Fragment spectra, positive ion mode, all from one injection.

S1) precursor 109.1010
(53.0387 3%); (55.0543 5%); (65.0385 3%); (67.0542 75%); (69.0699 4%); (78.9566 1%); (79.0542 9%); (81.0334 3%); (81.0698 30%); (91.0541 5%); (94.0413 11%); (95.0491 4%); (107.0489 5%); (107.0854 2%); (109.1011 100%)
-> The ion is C8H13+. Estimated probability 1.00. Retention time: 9.1 min.

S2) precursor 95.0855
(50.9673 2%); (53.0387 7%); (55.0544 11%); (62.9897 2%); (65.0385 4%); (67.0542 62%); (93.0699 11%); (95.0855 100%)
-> The ion is C7H11+. Estimated probability 1.00. Retention time: 9.1 min.

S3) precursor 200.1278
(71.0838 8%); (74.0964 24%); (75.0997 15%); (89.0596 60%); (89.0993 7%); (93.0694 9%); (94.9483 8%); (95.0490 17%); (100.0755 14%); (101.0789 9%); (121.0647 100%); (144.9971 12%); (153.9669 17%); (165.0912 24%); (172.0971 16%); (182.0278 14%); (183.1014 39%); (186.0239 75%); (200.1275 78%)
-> The ion is C10H18NO3+. Class: Phenol ethers. Estimated probability 0.99. Retention time: 9.1 min.

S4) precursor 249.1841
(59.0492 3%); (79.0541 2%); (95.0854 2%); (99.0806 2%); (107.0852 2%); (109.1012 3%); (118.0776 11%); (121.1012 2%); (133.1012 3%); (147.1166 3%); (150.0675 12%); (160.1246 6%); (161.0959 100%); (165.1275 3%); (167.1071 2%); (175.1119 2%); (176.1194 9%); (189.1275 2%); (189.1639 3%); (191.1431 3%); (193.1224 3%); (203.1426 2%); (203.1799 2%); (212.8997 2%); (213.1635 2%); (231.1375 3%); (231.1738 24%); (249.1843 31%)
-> Assigned ions: 231.1738 C16H23O+, 161.0959 C11H13O+. Ion formula probably C16H25O2+. Estimated probability 0.86. Retention time: 9.1 min.

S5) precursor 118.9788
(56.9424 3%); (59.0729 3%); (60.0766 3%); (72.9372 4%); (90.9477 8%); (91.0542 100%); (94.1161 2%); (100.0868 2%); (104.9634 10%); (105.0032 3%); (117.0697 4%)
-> Unassigned. Retention time: 9.2 min.

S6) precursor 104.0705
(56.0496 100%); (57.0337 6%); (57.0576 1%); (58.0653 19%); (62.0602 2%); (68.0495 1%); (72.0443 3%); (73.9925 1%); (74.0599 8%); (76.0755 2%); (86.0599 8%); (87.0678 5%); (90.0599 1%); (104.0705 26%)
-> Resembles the [M+H]+ spectrum of threonine (CC(O)C(N)C(=O)O, m/z 120.0655); the precursor differs by -O. Formula C4H9NO2, [M+H]+. Most simply one oxygen fewer (a deoxy form), position undetermined. Treat the relationship as a lead only. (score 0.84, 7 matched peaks). Retention time: 9.2 min.

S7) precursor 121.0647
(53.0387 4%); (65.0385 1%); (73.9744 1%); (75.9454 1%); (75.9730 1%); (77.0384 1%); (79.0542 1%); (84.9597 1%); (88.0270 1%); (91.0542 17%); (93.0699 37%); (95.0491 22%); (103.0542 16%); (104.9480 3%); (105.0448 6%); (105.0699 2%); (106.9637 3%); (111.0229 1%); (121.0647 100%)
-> Fragments: 95.0491 C6H7O+, 93.0699 C7H9+, 91.0542 C7H7+. The ion is C8H9O+. Estimated probability 1.00. Retention time: 9.2 min.

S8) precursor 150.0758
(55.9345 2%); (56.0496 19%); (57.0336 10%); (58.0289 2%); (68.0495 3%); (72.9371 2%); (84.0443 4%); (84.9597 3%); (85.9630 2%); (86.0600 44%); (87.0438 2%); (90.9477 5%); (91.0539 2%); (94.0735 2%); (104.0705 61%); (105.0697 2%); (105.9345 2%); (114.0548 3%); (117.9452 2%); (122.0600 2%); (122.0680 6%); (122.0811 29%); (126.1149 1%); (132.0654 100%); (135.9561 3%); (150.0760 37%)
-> Ion C5H12NO4+, likely [M+H]+ of C5H11NO4; structure open. Estimated probability 0.98. Retention time: 9.3 min.
Candidates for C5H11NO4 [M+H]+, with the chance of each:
  N-[1,3-dihydroxy-2-(hydroxymethyl)propan-2-yl]formamide, O=CNC(CO)(CO)CO (0.24)
  N-(2,3,4-trihydroxybutyl)formamide, O=CNCC(O)C(O)CO (0.06)
  not listed (0.70)

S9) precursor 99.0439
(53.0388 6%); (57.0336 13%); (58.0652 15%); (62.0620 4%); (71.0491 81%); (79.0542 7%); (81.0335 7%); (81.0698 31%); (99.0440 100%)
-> Fragments: 81.0335 C5H5O+, 71.0491 C4H7O+, 57.0336 C3H5O+, 53.0388 C4H5+. The ion is C5H7O2+. Estimated probability 1.00. Retention time: 9.3 min.
Candidates, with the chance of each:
  Levulinic acid, CC(=O)CCC(=O)O as [M+H-H2O]+ (0.30)
  2-methylbut-2-enedial, CC(C=O)=CC=O as [M+H]+ (0.05)
  alpha-Angelica lactone, CC1=CCC(=O)O1 as [M+H]+ (0.03)
  not listed (0.62)

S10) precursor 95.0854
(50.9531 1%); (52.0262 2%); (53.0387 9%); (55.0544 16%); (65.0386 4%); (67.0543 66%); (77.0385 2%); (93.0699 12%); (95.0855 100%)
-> The ion is C7H11+. Estimated probability 1.00. Retention time: 9.3 min.
Candidates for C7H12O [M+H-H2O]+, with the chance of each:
  2E,4Z-Heptadien-1-ol, CCC=CC=CCO (0.11)
  not listed (0.89)

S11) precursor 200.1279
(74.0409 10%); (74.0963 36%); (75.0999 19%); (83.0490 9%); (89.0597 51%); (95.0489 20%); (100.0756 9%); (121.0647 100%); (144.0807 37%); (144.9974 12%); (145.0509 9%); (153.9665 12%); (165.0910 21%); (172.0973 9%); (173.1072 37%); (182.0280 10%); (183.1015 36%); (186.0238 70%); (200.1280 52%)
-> The ion is C10H18NO3+. Estimated probability 0.99. Retention time: 9.3 min.

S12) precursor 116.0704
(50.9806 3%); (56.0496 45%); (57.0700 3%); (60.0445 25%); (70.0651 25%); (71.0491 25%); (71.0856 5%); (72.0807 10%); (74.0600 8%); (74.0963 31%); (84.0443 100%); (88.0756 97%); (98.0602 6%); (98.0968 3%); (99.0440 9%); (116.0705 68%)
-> Peaks explained: 88.0756 C4H10NO+, 84.0443 C4H6NO+, 71.0491 C4H7O+, 70.0651 C4H8N+, 60.0445 C2H6NO+, 56.0496 C3H6N+. The ion is C5H10NO2+. Estimated probability 1.00. Retention time: 9.3 min.

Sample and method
MS platform: Q Exactive HF
Preparation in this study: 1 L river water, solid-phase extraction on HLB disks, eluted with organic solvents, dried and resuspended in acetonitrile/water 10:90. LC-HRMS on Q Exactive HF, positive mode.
Method: LC-HRMS Q Exactive HF, positive mode
Material: river surface water
Extract: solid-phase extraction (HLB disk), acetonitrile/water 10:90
Setting: river, Luxembourg monitoring
Study: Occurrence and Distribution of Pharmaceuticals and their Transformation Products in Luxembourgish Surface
